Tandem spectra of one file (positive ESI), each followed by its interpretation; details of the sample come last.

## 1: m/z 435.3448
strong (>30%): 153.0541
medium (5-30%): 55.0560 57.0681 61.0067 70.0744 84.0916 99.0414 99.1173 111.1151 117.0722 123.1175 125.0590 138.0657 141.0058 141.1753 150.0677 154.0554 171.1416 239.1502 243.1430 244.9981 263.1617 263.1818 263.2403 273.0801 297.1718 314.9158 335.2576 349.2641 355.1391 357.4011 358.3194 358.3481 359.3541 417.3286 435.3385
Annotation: The ion is C27H47O4+. (p = 0.97). tR 24.9 min.
Fragment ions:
335.2576 C21H35O3+ (C6H12O lost)
153.0541 C8H9O3+
125.0590 C7H9O2+
99.1173 C7H15+

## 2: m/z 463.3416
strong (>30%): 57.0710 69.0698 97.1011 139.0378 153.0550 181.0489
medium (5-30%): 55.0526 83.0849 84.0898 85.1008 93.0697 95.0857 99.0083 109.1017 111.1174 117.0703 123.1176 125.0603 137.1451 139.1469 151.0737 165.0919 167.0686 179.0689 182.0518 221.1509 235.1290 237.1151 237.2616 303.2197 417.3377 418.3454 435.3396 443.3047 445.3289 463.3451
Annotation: The ion is C28H47O5+. (p = 0.98). tR 24.5 min.
Fragment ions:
463.3451 C28H47O5+ (precursor)
445.3289 C28H45O4+ (H2O lost)
181.0489 C9H9O4+
179.0689 C10H11O3+
167.0686 C9H11O3+
139.1469 C10H19+
139.0378 C7H7O3+
117.0703 C9H9+
109.1017 C8H13+
99.0083 C4H3O3+
97.1011 C7H13+
95.0857 C7H11+
93.0697 C7H9+
85.1008 C6H13+
83.0849 C6H11+
69.0698 C5H9+

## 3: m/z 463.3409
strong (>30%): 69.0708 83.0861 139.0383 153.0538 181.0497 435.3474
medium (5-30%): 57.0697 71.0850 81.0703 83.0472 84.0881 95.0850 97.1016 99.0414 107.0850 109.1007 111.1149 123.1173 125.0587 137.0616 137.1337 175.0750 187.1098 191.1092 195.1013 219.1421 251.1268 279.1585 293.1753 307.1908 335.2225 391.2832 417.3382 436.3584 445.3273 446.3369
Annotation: The ion is C28H47O5+. (p = 0.98). tR 24.7 min.
Fragment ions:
446.3369 C28H46O4+•
391.2832 C24H39O4+ (C4H8O lost)
279.1585 C16H23O4+ (C12H24O lost)
251.1268 C14H19O4+
195.1013 C11H15O3+
181.0497 C9H9O4+
175.0750 C11H11O2+
153.0538 C8H9O3+
139.0383 C7H7O3+
125.0587 C7H9O2+
123.1173 C9H15+
109.1007 C8H13+
107.0850 C8H11+
97.1016 C7H13+
95.0850 C7H11+
83.0861 C6H11+
81.0703 C6H9+
71.0850 C5H11+
57.0697 C4H9+

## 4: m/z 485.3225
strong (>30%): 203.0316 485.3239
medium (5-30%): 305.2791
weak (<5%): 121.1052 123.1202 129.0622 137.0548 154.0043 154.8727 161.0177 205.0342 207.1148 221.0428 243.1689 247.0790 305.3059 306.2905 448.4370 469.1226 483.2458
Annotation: The ion is C28H46NaO5+. This ion alone may not settle the call. (p = 0.94). tR 25.0 min.
Fragment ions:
485.3239 C28H46NaO5+ (precursor)
305.2791 C19H38NaO+ (C9H8O4 lost)
203.0316 C9H8NaO4+

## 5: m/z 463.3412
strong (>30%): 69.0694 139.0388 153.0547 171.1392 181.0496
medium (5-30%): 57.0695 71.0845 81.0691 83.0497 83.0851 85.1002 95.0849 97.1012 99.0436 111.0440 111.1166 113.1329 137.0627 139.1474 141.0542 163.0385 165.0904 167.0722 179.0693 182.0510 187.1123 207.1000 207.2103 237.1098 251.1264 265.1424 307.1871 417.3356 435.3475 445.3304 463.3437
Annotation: The ion is C28H47O5+. (p = 0.98). tR 24.5 min.
Fragment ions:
463.3437 C28H47O5+ (precursor)
445.3304 C28H45O4+ (H2O lost)
417.3356 C27H45O3+ (CH2O2 lost)
265.1424 C15H21O4+ (C13H26O lost)
251.1264 C14H19O4+
207.2103 C15H27+
207.1000 C12H15O3+
181.0496 C9H9O4+
179.0693 C10H11O3+
165.0904 C10H13O2+
163.0385 C9H7O3+
153.0547 C8H9O3+
141.0542 C7H9O3+
139.1474 C10H19+
139.0388 C7H7O3+
113.1329 C8H17+
111.1166 C8H15+
111.0440 C6H7O2+
99.0436 C5H7O2+
97.1012 C7H13+
95.0849 C7H11+
85.1002 C6H13+
83.0851 C6H11+
83.0497 C5H7O+
81.0691 C6H9+
71.0845 C5H11+
69.0694 C5H9+
57.0695 C4H9+

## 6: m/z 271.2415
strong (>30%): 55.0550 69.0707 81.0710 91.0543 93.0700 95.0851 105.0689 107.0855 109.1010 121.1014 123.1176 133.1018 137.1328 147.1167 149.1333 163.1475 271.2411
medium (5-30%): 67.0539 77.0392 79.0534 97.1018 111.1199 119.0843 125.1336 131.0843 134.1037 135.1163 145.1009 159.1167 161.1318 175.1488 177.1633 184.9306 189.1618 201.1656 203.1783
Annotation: The ion is C20H31+. (p = 1.00). tR 25.0 min.
Fragment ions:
271.2411 C20H31+ (precursor)
203.1783 C15H23+ (C5H8 lost)
177.1633 C13H21+ (C7H10 lost)
163.1475 C12H19+ (C8H12 lost)
161.1318 C12H17+ (C8H14 lost)
159.1167 C12H15+ (C8H16 lost)
147.1167 C11H15+ (C9H16 lost)
145.1009 C11H13+ (C9H18 lost)
137.1328 C10H17+ (C10H14 lost)
135.1163 C10H15+ (C10H16 lost)
131.0843 C10H11+ (C10H20 lost)
121.1014 C9H13+ (C11H18 lost)
119.0843 C9H11+ (C11H20 lost)
109.1010 C8H13+ (C12H18 lost)
107.0855 C8H11+ (C12H20 lost)
105.0689 C8H9+ (C12H22 lost)
95.0851 C7H11+ (C13H20 lost)
93.0700 C7H9+ (C13H22 lost)
91.0543 C7H7+ (C13H24 lost)
79.0534 C6H7+ (C14H24 lost)
77.0392 C6H5+ (C14H26 lost)
67.0539 C5H7+

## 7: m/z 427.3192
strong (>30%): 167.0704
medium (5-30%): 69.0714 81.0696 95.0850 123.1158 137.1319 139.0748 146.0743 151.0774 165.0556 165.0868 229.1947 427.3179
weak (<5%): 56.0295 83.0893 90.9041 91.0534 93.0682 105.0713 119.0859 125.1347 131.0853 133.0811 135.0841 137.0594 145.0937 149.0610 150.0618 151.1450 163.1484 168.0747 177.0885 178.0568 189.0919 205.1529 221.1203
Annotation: The ion is C28H43O3+. Likely class: Prenol lipids. (p = 0.98). tR 24.8 min.
Possible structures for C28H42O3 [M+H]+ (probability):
CC(C)=CCCC(C)=CCCC(C)=CCCC1(C)CCc2c(C)c(C)c(O)c(O)c2O1 0.05
CC(C)=CCCC(C)=CCCC(C)=CCCC1(C)CCc2c(C)c(OO)cc(C)c2O1 0.04
CC(C)=CCCC(C)=CCCC(C)=CCCC1(C)CCc2cc(OO)c(C)c(C)c2O1 0.04
none of these 0.87
Fragment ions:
427.3179 C28H43O3+ (precursor)
229.1947 C17H25+ (C11H18O3 lost)
167.0704 C9H11O3+
163.1484 C12H19+
139.0748 C8H11O2+
137.1319 C10H17+
137.0594 C8H9O2+
123.1158 C9H15+
95.0850 C7H11+
81.0696 C6H9+

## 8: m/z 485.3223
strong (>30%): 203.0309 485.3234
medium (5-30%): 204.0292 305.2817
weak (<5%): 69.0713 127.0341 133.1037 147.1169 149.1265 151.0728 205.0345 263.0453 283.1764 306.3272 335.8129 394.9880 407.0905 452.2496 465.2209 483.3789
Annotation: The ion is C28H46NaO5+. This ion alone may not settle the call. (p = 0.95). tR 25.0 min.
Fragment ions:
485.3234 C28H46NaO5+ (precursor)
203.0309 C9H8NaO4+
151.0728 C7H12NaO2+
147.1169 C11H15+

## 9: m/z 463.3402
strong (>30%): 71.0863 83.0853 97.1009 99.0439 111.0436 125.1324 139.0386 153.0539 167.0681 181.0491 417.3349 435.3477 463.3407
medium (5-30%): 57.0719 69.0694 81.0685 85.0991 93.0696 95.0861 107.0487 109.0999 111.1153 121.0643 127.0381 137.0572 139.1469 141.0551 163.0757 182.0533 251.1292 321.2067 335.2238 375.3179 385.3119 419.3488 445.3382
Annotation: The ion is C28H47O5+. (p = 0.98). tR 24.7 min.
Fragment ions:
463.3407 C28H47O5+ (precursor)
419.3488 C27H47O3+ (CO2 lost)
417.3349 C27H45O3+ (CH2O2 lost)
181.0491 C9H9O4+
163.0757 C10H11O2+
153.0539 C8H9O3+
139.1469 C10H19+
139.0386 C7H7O3+
127.0381 C6H7O3+
125.1324 C9H17+
121.0643 C8H9O+
111.0436 C6H7O2+
109.0999 C8H13+
107.0487 C7H7O+
99.0439 C5H7O2+
97.1009 C7H13+
95.0861 C7H11+
93.0696 C7H9+
83.0853 C6H11+
69.0694 C5H9+

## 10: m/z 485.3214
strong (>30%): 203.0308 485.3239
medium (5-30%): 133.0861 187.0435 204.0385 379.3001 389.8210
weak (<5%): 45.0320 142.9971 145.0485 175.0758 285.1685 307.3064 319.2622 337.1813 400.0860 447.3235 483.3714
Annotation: The ion is C28H46NaO5+. This ion alone may not settle the call. (p = 0.97). tR 24.9 min.
Fragment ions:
485.3239 C28H46NaO5+ (precursor)
285.1685 C15H25O5+
203.0308 C9H8NaO4+
145.0485 C6H9O4+

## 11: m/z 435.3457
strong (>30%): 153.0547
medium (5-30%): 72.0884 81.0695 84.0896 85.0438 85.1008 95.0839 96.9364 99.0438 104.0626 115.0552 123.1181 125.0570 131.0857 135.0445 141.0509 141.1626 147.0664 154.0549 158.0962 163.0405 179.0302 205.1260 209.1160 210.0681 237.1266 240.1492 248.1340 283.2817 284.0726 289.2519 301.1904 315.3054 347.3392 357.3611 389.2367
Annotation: The ion is C27H47O4+. (p = 0.90). tR 24.9 min.
Fragment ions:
289.2519 C20H33O+ (C7H14O3 lost)
209.1160 C12H17O3+
153.0547 C8H9O3+
141.1626 C10H21+
135.0445 C8H7O2+
131.0857 C10H11+
104.0626 C8H8+•
99.0438 C5H7O2+
85.1008 C6H13+
81.0695 C6H9+

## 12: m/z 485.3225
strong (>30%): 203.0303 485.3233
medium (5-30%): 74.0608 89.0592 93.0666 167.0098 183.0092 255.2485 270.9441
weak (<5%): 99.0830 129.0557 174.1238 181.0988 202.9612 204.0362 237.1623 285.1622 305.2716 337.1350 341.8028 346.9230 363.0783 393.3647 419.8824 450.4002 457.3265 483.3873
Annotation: The ion is C28H46NaO5+. This ion alone may not settle the call. (p = 0.97). tR 24.9 min.
Fragment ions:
485.3233 C28H46NaO5+ (precursor)
457.3265 C27H46NaO4+ (CO lost)
237.1623 C18H21+
203.0303 C9H8NaO4+

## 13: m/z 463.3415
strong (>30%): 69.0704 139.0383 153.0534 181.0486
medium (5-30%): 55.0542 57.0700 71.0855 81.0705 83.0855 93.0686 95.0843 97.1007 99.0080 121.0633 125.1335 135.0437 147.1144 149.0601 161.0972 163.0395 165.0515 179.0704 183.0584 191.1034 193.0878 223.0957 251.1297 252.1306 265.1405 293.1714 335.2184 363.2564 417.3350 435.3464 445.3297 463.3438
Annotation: The ion is C28H47O5+. (p = 0.98). tR 24.7 min.
Fragment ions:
463.3438 C28H47O5+ (precursor)
445.3297 C28H45O4+ (H2O lost)
435.3464 C27H47O4+ (CO lost)
417.3350 C27H45O3+ (CH2O2 lost)
223.0957 C12H15O4+
181.0486 C9H9O4+
179.0704 C10H11O3+
153.0534 C8H9O3+
139.0383 C7H7O3+
135.0437 C8H7O2+
99.0080 C4H3O3+
97.1007 C7H13+
95.0843 C7H11+
93.0686 C7H9+
83.0855 C6H11+
81.0705 C6H9+
71.0855 C5H11+
69.0704 C5H9+
57.0700 C4H9+
55.0542 C4H7+

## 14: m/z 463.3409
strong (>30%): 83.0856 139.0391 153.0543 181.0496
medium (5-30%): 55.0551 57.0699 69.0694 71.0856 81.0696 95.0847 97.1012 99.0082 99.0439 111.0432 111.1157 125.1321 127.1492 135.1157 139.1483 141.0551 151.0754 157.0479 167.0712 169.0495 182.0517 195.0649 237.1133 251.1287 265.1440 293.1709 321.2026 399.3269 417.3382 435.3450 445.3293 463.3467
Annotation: The ion is C28H47O5+. (p = 0.98). tR 24.9 min.
Fragment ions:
445.3293 C28H45O4+ (H2O lost)
435.3450 C27H47O4+ (CO lost)
195.0649 C10H11O4+
181.0496 C9H9O4+
169.0495 C8H9O4+
153.0543 C8H9O3+
151.0754 C9H11O2+
139.1483 C10H19+
139.0391 C7H7O3+
135.1157 C10H15+
125.1321 C9H17+
111.1157 C8H15+
111.0432 C6H7O2+
99.0439 C5H7O2+
99.0082 C4H3O3+
97.1012 C7H13+
95.0847 C7H11+
83.0856 C6H11+
81.0696 C6H9+
71.0856 C5H11+
69.0694 C5H9+
57.0699 C4H9+

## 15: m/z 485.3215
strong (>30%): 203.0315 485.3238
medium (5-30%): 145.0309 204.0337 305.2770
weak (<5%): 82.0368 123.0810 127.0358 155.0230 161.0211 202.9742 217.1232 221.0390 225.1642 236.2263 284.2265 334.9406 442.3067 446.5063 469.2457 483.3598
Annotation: The ion is C28H46NaO5+. This ion alone may not settle the call. (p = 0.96). tR 25.0 min.
Fragment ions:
485.3238 C28H46NaO5+ (precursor)
203.0315 C9H8NaO4+
161.0211 C7H6NaO3+
127.0358 C4H8NaO3+

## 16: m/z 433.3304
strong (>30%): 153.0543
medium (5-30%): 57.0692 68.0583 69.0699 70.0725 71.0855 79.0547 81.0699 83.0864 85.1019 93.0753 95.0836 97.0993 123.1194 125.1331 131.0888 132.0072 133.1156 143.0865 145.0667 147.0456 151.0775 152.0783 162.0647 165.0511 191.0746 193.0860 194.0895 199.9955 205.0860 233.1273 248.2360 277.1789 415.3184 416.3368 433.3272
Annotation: The ion is C27H45O4+. (p = 0.93). tR 24.7 min.
Fragment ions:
433.3272 C27H45O4+ (precursor)
415.3184 C27H43O3+ (H2O lost)
277.1789 C17H25O3+ (C10H20O lost)
205.0860 C12H13O3+
193.0860 C11H13O3+
153.0543 C8H9O3+
81.0699 C6H9+
79.0547 C6H7+
71.0855 C5H11+
69.0699 C5H9+
57.0692 C4H9+

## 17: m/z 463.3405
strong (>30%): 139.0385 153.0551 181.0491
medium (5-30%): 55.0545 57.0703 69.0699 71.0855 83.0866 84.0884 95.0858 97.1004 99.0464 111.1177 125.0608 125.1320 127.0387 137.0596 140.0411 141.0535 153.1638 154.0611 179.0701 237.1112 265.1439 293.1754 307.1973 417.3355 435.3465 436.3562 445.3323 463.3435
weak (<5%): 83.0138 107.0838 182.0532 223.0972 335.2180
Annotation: The ion is C28H47O5+. (p = 0.98). tR 24.9 min.
Fragment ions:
463.3435 C28H47O5+ (precursor)
435.3465 C27H47O4+ (CO lost)
417.3355 C27H45O3+ (CH2O2 lost)
237.1112 C13H17O4+
181.0491 C9H9O4+
179.0701 C10H11O3+
153.1638 C11H21+
141.0535 C7H9O3+
139.0385 C7H7O3+
137.0596 C8H9O2+
127.0387 C6H7O3+
125.1320 C9H17+
97.1004 C7H13+
95.0858 C7H11+
71.0855 C5H11+
69.0699 C5H9+
57.0703 C4H9+
55.0545 C4H7+

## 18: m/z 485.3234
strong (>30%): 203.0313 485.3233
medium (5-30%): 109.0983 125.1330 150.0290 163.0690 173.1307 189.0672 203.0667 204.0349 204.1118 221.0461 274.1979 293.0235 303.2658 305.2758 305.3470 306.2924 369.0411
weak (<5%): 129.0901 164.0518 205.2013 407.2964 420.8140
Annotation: The ion is C28H46NaO5+. This ion alone may not settle the call. (p = 0.92). tR 24.9 min.
Fragment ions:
485.3233 C28H46NaO5+ (precursor)
203.0667 C10H12NaO3+
203.0313 C9H8NaO4+
129.0901 C7H13O2+

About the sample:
Source: Nepenthes x ventrata
Acquired on: Bruker Daltonics maXis series
Time: 72 h
Treatment: untreated (no prey)
Material: leaf blade
Method: concentrated injection, positive mode
Extract: polar (methanol buffer)
Data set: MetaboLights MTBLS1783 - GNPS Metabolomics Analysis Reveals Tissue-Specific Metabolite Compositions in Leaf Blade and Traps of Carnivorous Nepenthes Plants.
Tags: GNPS Metabolomics MetaboLights
MassIVE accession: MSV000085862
